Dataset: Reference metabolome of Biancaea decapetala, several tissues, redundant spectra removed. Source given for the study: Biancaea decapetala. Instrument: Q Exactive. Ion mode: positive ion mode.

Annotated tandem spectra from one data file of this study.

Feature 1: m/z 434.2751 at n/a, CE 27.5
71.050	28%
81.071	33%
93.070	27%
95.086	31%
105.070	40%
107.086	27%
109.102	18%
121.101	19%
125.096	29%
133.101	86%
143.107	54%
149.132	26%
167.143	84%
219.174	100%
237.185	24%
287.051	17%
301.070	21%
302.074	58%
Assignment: Likely formula C21H36O8 ([M+NH4]+, ion C21H40NO8+). Confidence 0.98.
Annotated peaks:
71.050 C4H7O+
81.071 C6H9+
93.070 C7H9+
95.086 C7H11+
105.070 C8H9+
107.086 C8H11+
109.102 C8H13+
121.101 C9H13+
125.096 C8H13O+
133.101 C10H13+
143.107 C8H15O2+
149.132 C11H17+
167.143 C11H19O+
219.174 C15H23O+
237.185 C15H25O2+

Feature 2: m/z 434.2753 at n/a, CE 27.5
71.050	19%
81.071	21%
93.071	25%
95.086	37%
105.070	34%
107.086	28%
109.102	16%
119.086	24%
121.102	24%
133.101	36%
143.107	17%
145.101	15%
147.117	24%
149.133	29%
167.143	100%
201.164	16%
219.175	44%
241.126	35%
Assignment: Likely formula C21H36O8 ([M+NH4]+, ion C21H40NO8+). Confidence 0.98.
Annotated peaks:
71.050 C4H7O+
81.071 C6H9+
93.071 C7H9+
95.086 C7H11+
105.070 C8H9+
107.086 C8H11+
109.102 C8H13+
119.086 C9H11+
121.102 C9H13+
133.101 C10H13+
143.107 C8H15O2+
145.101 C11H13+
147.117 C11H15+
149.133 C11H17+
167.143 C11H19O+
201.164 C15H21+
219.175 C15H23O+

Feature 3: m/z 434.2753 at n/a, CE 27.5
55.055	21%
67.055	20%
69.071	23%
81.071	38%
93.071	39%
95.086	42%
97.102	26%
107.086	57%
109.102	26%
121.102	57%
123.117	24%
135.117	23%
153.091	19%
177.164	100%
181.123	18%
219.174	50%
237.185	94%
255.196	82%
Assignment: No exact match. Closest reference: 2-[2-[(Z)-pent-2-enyl]-3-[3,4,5-trihydroxy-6-(hydroxymethyl)oxan-2-yl]oxycyclopentyl]acetic acid, CCC=CCC1C(CC(=O)O)CCC1OC1OC(CO)C(O)C(O)C1O ([M+NH4]+ 392.2279), shifted by +42.0470 (+C3H6). Likely C21H36O8, observed as [M+NH4]+. The scaffold is a hypothesis.
Annotated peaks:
55.055 C4H7+
67.055 C5H7+
69.071 C5H9+
81.071 C6H9+
93.071 C7H9+
95.086 C7H11+
97.102 C7H13+
107.086 C8H11+
109.102 C8H13+
121.102 C9H13+
123.117 C9H15+
135.117 C10H15+
153.091 C9H13O2+
177.164 C13H21+
181.123 C11H17O2+
219.174 C15H23O+
237.185 C15H25O2+
255.196 C15H27O3+

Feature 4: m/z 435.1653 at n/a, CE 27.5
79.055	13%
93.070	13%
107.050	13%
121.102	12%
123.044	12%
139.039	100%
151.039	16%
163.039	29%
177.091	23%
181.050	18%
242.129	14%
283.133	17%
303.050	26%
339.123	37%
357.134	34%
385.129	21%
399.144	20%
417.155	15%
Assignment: Likely formula C22H26O9 ([M+H]+, ion C22H27O9+). Confidence 0.78.
Annotated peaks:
79.055 C6H7+
93.070 C7H9+
107.050 C7H7O+
121.102 C9H13+
123.044 C7H7O2+
139.039 C7H7O3+
151.039 C8H7O3+
163.039 C9H7O3+
177.091 C11H13O2+
181.050 C9H9O4+
283.133 C18H19O3+
303.050 C15H11O7+
339.123 C20H19O5+
357.134 C20H21O6+
385.129 C21H21O7+
399.144 C22H23O7+
417.155 C22H25O8+

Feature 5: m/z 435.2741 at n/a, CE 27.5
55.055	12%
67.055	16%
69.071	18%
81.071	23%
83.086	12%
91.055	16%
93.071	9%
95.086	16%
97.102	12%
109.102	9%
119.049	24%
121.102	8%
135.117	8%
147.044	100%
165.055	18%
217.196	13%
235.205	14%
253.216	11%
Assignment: Composition C25H39O6+; not identified further. Confidence 0.99.
Annotated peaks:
55.055 C4H7+
67.055 C5H7+
69.071 C5H9+
81.071 C6H9+
83.086 C6H11+
91.055 C7H7+
93.071 C7H9+
95.086 C7H11+
97.102 C7H13+
109.102 C8H13+
119.049 C8H7O+
121.102 C9H13+
135.117 C10H15+
147.044 C9H7O2+
165.055 C9H9O3+
217.196 C16H25+
235.205 C16H27O+
253.216 C16H29O2+

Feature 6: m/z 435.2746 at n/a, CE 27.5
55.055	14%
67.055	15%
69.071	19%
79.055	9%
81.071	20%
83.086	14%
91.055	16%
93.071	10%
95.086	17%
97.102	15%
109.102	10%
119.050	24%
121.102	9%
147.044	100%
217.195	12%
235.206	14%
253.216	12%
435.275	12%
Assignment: Composition C25H39O6+; not identified further. Confidence 0.99.
Annotated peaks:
55.055 C4H7+
67.055 C5H7+
69.071 C5H9+
79.055 C6H7+
81.071 C6H9+
83.086 C6H11+
91.055 C7H7+
93.071 C7H9+
95.086 C7H11+
97.102 C7H13+
109.102 C8H13+
119.050 C8H7O+
121.102 C9H13+
147.044 C9H7O2+
217.195 C16H25+
235.206 C16H27O+
253.216 C16H29O2+
435.275 C25H39O6+ (precursor)

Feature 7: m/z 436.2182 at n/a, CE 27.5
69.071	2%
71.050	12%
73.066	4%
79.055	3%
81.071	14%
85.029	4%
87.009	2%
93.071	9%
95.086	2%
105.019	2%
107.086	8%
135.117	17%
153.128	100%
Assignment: Likely formula C19H30O10 ([M+NH4]+, ion C19H34NO10+). Confidence 1.00.
Annotated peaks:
71.050 C4H7O+
81.071 C6H9+
93.071 C7H9+
107.086 C8H11+
135.117 C10H15+
153.128 C10H17O+

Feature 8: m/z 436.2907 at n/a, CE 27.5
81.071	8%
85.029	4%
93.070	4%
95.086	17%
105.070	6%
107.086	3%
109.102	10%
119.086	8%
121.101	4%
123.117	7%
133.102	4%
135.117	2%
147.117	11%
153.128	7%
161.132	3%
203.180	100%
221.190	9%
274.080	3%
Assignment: Likely formula C21H38O8 ([M+NH4]+, ion C21H42NO8+). Class: Prenol lipids. Confidence 0.91.
Annotated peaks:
81.071 C6H9+
85.029 C4H5O2+
95.086 C7H11+
105.070 C8H9+
109.102 C8H13+
119.086 C9H11+
121.101 C9H13+
123.117 C9H15+
133.102 C10H13+
147.117 C11H15+
153.128 C10H17O+
203.180 C15H23+
221.190 C15H25O+

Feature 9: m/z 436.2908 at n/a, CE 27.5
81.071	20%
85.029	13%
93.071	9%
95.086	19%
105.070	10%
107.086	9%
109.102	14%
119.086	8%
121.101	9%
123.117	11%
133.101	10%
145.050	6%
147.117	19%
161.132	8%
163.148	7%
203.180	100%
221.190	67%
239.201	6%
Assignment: Likely formula C21H38O8 ([M+NH4]+, ion C21H42NO8+). Confidence 0.93.
Annotated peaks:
81.071 C6H9+
85.029 C4H5O2+
93.071 C7H9+
95.086 C7H11+
105.070 C8H9+
107.086 C8H11+
109.102 C8H13+
119.086 C9H11+
121.101 C9H13+
123.117 C9H15+
133.101 C10H13+
145.050 C6H9O4+
147.117 C11H15+
161.132 C12H17+
163.148 C12H19+
203.180 C15H23+
221.190 C15H25O+
239.201 C15H27O2+

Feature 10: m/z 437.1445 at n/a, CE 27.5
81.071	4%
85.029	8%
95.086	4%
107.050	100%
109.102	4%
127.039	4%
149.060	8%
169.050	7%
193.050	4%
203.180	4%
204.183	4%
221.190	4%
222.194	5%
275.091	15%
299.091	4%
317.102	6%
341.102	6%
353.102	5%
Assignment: [M+H]+, C21H24O10, O=C(CCc1ccc(O)cc1)c1c(O)cc(O)cc1OC1OC(CO)C(O)C(O)C1O, Phloridzin [level 2] Isomers are not excluded. Class: Phenylpropanoids and polyketides > Flavonoids.
Annotated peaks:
85.029 C4H5O2+
107.050 C7H7O+
127.039 C6H7O3+
149.060 C9H9O2+
169.050 C8H9O4+
193.050 C10H9O4+
275.091 C15H15O5+
299.091 C17H15O5+
317.102 C17H17O6+
341.102 C19H17O6+
353.102 C20H17O6+

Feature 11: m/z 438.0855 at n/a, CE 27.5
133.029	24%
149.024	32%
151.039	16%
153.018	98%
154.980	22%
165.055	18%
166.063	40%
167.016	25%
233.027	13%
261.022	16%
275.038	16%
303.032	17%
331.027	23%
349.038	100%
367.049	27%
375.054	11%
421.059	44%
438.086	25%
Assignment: Ion formula probably C19H20NO9S+. Confidence 0.89.
Annotated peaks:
133.029 C8H5O2+
149.024 C8H5O3+
151.039 C8H7O3+
153.018 C7H5O4+
165.055 C9H9O3+
166.063 C9H10O3+•
167.016 C8H7O2S+
233.027 C12H9O3S+
261.022 C13H9O4S+
275.038 C14H11O4S+
303.032 C15H11O5S+
331.027 C16H11O6S+
349.038 C16H13O7S+
367.049 C16H15O8S+
375.054 C18H15O7S+
421.059 C19H17O9S+
438.086 C19H20NO9S+ (precursor)

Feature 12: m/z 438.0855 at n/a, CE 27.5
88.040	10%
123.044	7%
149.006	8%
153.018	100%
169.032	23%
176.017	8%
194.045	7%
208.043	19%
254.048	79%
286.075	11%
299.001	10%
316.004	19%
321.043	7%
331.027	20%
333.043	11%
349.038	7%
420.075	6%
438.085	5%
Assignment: Composition C19H20NO9S+; not identified further. Confidence 0.97.
Annotated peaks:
88.040 C3H6NO2+
123.044 C7H7O2+
149.006 C8H5OS+
153.018 C7H5O4+
169.032 C8H9O2S+
176.017 C9H6NOS+
194.045 C9H8NO4+
208.043 C10H10NO2S+
254.048 C11H12NO4S+
286.075 C12H16NO5S+
316.004 C15H8O6S+•
321.043 C15H13O6S+
331.027 C16H11O6S+
333.043 C16H13O6S+
349.038 C16H13O7S+
420.075 C19H18NO8S+
438.085 C19H20NO9S+ (precursor)

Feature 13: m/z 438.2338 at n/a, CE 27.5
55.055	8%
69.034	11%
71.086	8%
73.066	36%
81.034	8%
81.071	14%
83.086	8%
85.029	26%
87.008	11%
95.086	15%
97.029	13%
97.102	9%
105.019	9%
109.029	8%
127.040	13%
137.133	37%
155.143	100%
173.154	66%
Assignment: Likely formula C19H32O10 ([M+NH4]+, ion C19H36NO10+). Confidence 0.98.
Annotated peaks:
55.055 C4H7+
69.034 C4H5O+
71.086 C5H11+
73.066 C4H9O+
81.034 C5H5O+
81.071 C6H9+
83.086 C6H11+
85.029 C4H5O2+
87.008 C3H3O3+
95.086 C7H11+
97.029 C5H5O2+
97.102 C7H13+
105.019 C3H5O4+
109.029 C6H5O2+
127.040 C6H7O3+
137.133 C10H17+
155.143 C10H19O+
173.154 C10H21O2+

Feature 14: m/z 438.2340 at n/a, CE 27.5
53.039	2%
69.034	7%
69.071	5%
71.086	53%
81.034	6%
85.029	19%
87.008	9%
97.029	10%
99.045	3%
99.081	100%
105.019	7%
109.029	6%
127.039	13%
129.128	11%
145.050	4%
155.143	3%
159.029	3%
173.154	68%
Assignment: Likely formula C19H32O10 ([M+NH4]+, ion C19H36NO10+). Confidence 0.98.
Annotated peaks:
69.034 C4H5O+
69.071 C5H9+
71.086 C5H11+
81.034 C5H5O+
85.029 C4H5O2+
87.008 C3H3O3+
97.029 C5H5O2+
99.081 C6H11O+
105.019 C3H5O4+
109.029 C6H5O2+
127.039 C6H7O3+
129.128 C8H17O+
173.154 C10H21O2+

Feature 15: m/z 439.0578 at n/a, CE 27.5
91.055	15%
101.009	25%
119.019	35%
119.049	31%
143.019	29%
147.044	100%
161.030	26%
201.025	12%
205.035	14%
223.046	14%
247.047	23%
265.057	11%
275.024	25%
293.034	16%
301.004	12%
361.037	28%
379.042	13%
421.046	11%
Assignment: Unassigned.

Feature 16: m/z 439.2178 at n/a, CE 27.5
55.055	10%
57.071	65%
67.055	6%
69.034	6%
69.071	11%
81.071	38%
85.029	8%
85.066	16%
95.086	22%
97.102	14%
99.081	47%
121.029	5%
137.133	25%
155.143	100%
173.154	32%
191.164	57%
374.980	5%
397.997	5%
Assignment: Likely formula C19H34O11 ([M+H]+, ion C19H35O11+). Confidence 0.97.
Annotated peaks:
55.055 C4H7+
57.071 C4H9+
67.055 C5H7+
69.034 C4H5O+
69.071 C5H9+
81.071 C6H9+
85.029 C4H5O2+
85.066 C5H9O+
95.086 C7H11+
97.102 C7H13+
99.081 C6H11O+
121.029 C7H5O2+
137.133 C10H17+
155.143 C10H19O+
173.154 C10H21O2+
191.164 C10H23O3+

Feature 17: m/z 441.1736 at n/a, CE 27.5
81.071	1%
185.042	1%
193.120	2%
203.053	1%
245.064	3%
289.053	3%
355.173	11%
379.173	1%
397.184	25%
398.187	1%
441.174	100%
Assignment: Likely formula C19H30O10 ([M+Na]+, ion C19H30NaO10+). Confidence 0.98.
Annotated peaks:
81.071 C6H9+
193.120 C10H18NaO2+
245.064 C8H14NaO7+
289.053 C9H14NaO9+
355.173 C16H28NaO7+
397.184 C18H30NaO8+
441.174 C19H30NaO10+ (precursor)

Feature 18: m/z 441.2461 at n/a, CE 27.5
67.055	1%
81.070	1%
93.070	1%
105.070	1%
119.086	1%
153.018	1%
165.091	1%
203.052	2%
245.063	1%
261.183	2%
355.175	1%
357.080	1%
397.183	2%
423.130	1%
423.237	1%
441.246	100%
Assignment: Likely formula C21H38O8 ([M+Na]+, ion C21H38NaO8+). Confidence 0.98.
Annotated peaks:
67.055 C5H7+
81.070 C6H9+
93.070 C7H9+
105.070 C8H9+
119.086 C9H11+
153.018 C7H5O4+
165.091 C10H13O2+
203.052 C6H12NaO6+
245.063 C8H14NaO7+
261.183 C15H26NaO2+
397.183 C18H30NaO8+
423.237 C21H36NaO7+
441.246 C21H38NaO8+ (precursor)

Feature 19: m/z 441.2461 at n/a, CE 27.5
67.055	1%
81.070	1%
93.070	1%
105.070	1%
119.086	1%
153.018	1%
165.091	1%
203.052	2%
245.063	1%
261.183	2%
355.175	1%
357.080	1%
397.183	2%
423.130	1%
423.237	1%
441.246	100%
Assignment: Likely formula C21H38O8 ([M+Na]+, ion C21H38NaO8+). Confidence 0.98.
Annotated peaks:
67.055 C5H7+
81.070 C6H9+
93.070 C7H9+
105.070 C8H9+
119.086 C9H11+
153.018 C7H5O4+
165.091 C10H13O2+
203.052 C6H12NaO6+
245.063 C8H14NaO7+
261.183 C15H26NaO2+
397.183 C18H30NaO8+
423.237 C21H36NaO7+
441.246 C21H38NaO8+ (precursor)

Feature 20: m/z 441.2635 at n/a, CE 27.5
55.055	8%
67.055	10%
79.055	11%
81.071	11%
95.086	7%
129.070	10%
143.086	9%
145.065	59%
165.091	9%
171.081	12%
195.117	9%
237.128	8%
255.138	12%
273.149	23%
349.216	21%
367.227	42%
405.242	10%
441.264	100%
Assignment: Composition C27H37O5+; not identified further. Confidence 0.93.
Annotated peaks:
55.055 C4H7+
67.055 C5H7+
79.055 C6H7+
81.071 C6H9+
95.086 C7H11+
129.070 C10H9+
143.086 C11H11+
145.065 C10H9O+
165.091 C10H13O2+
171.081 C12H11O+
195.117 C15H15+
237.128 C17H17O+
255.138 C17H19O2+
273.149 C17H21O3+
349.216 C24H29O2+
367.227 C24H31O3+
405.242 C27H33O3+
441.264 C27H37O5+ (precursor)

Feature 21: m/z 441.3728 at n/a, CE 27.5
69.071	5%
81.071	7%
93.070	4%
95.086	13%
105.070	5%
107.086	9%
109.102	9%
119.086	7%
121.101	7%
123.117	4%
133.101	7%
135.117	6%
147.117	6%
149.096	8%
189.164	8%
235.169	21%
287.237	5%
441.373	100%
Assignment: Likely formula C30H48O2 ([M+H]+, ion C30H49O2+). Class: Prenol lipids. Confidence 0.81.
Annotated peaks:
69.071 C5H9+
81.071 C6H9+
93.070 C7H9+
95.086 C7H11+
105.070 C8H9+
107.086 C8H11+
109.102 C8H13+
119.086 C9H11+
121.101 C9H13+
123.117 C9H15+
133.101 C10H13+
135.117 C10H15+
147.117 C11H15+
149.096 C10H13O+
189.164 C14H21+
235.169 C15H23O2+
287.237 C20H31O+
441.373 C30H49O2+ (precursor)
Chance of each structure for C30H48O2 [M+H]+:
allobetulone, CC1(C)CCC23CCC4(C)C(CCC5C6(C)CCC(=O)C(C)(C)C6CCC54C)C2C1OC3: 0.08
Canophyllal, CC1C(=O)CCC2C1(C)CCC1C2(C)CCC2(C)C3CC(C)(C)CCC3(C=O)CCC12C: 0.06
none of these: 0.86

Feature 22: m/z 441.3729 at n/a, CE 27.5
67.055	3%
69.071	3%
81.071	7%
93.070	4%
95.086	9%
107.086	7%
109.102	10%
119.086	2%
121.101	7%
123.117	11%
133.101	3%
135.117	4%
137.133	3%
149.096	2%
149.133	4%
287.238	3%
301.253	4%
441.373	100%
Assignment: Composition C30H49O2+; not identified further. Confidence 1.00.
Annotated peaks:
67.055 C5H7+
69.071 C5H9+
81.071 C6H9+
93.070 C7H9+
95.086 C7H11+
107.086 C8H11+
109.102 C8H13+
119.086 C9H11+
121.101 C9H13+
123.117 C9H15+
133.101 C10H13+
135.117 C10H15+
137.133 C10H17+
149.096 C10H13O+
149.133 C11H17+
287.238 C20H31O+
301.253 C21H33O+
441.373 C30H49O2+ (precursor)
Chance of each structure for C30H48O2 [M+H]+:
allobetulone, CC1(C)CCC23CCC4(C)C(CCC5C6(C)CCC(=O)C(C)(C)C6CCC54C)C2C1OC3: 0.08
Betulinaldehyde, C=C(C)C1CCC2(C=O)CCC3(C)C(CCC4C5(C)CCC(O)C(C)(C)C5CCC43C)C12: 0.04
CC1(C)CCC23CCC4(C)C(CCC5C6(C)C(=O)CCC(C)(C)C6CCC54C)C2C1OC3: 0.04
C=C(C=O)C1CCC2(C)CCC3(C)C(CCC4C5(C)CCC(O)C(C)(C)C5CCC43C)C12: 0.03
none of these: 0.81

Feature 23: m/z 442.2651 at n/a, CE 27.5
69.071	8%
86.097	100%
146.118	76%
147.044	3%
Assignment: No annotation.

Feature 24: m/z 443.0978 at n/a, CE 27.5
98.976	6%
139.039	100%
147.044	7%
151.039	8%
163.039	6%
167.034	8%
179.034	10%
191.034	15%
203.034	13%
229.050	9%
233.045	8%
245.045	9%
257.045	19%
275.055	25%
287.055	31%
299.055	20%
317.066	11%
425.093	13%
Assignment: Composition C22H19O10+; not identified further. Confidence 1.00.
Annotated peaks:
139.039 C7H7O3+
147.044 C9H7O2+
151.039 C8H7O3+
163.039 C9H7O3+
167.034 C8H7O4+
179.034 C9H7O4+
191.034 C10H7O4+
203.034 C11H7O4+
229.050 C13H9O4+
233.045 C12H9O5+
245.045 C13H9O5+
257.045 C14H9O5+
275.055 C14H11O6+
287.055 C15H11O6+
299.055 C16H11O6+
317.066 C16H13O7+

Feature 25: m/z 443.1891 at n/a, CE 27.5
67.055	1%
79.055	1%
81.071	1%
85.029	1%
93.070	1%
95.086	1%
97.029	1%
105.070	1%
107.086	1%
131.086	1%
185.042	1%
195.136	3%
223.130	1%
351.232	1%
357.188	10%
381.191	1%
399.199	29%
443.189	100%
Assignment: Likely formula C19H32O10 ([M+Na]+, ion C19H32NaO10+). Confidence 0.95.
Annotated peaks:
67.055 C5H7+
81.071 C6H9+
105.070 C8H9+
195.136 C10H20NaO2+
357.188 C16H30NaO7+
399.199 C18H32NaO8+
443.189 C19H32NaO10+ (precursor)

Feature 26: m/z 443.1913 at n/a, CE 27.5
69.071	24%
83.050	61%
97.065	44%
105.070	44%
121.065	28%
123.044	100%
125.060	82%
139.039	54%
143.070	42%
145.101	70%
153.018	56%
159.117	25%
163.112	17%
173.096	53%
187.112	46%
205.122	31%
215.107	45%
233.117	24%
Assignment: Composition C21H31O10+; not identified further. Confidence 0.98.
Annotated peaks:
69.071 C5H9+
83.050 C5H7O+
97.065 C6H9O+
105.070 C8H9+
121.065 C8H9O+
123.044 C7H7O2+
125.060 C7H9O2+
139.039 C7H7O3+
143.070 C7H11O3+
145.101 C11H13+
153.018 C7H5O4+
159.117 C12H15+
163.112 C11H15O+
173.096 C12H13O+
187.112 C13H15O+
205.122 C13H17O2+
215.107 C14H15O2+
233.117 C14H17O3+

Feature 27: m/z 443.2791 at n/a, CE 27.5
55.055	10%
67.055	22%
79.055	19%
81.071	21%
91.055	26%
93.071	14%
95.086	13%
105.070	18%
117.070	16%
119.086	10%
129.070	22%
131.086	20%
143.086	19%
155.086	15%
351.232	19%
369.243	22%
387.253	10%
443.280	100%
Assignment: Composition C27H39O5+; not identified further. Confidence 1.00.
Annotated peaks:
55.055 C4H7+
67.055 C5H7+
79.055 C6H7+
81.071 C6H9+
91.055 C7H7+
93.071 C7H9+
95.086 C7H11+
105.070 C8H9+
117.070 C9H9+
119.086 C9H11+
129.070 C10H9+
131.086 C10H11+
143.086 C11H11+
155.086 C12H11+
351.232 C24H31O2+
369.243 C24H33O3+
387.253 C24H35O4+
443.280 C27H39O5+ (precursor)

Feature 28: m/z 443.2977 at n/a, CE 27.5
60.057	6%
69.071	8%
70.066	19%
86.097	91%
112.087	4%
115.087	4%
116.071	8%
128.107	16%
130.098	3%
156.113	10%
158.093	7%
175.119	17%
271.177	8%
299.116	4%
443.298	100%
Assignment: Likely formula C20H38N6O5 ([M+H]+, ion C20H39N6O5+). Confidence 0.99.
Annotated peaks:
69.071 C5H9+
70.066 C4H8N+
86.097 C5H12N+
116.071 C5H10NO2+
128.107 C7H14NO+
156.113 C7H14N3O+
158.093 C6H12N3O2+
175.119 C6H15N4O2+
271.177 C12H23N4O3+
443.298 C20H39N6O5+ (precursor)
Chance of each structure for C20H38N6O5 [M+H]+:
Leupeptin acid, CC(=O)NC(CC(C)C)C(=O)NC(CC(C)C)C(=O)NC(CCCN=C(N)N)C(=O)O: 0.30
none of these: 0.70

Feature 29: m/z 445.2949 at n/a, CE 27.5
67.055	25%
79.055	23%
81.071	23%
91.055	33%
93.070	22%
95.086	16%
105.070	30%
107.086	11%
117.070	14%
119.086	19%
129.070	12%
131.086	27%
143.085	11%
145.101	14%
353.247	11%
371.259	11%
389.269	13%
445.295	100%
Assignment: Composition C27H41O5+; not identified further. Confidence 0.99.
Annotated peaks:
67.055 C5H7+
79.055 C6H7+
81.071 C6H9+
91.055 C7H7+
93.070 C7H9+
95.086 C7H11+
105.070 C8H9+
107.086 C8H11+
117.070 C9H9+
119.086 C9H11+
129.070 C10H9+
131.086 C10H11+
143.085 C11H11+
145.101 C11H13+
353.247 C24H33O2+
371.259 C24H35O3+
389.269 C24H37O4+
445.295 C27H41O5+ (precursor)
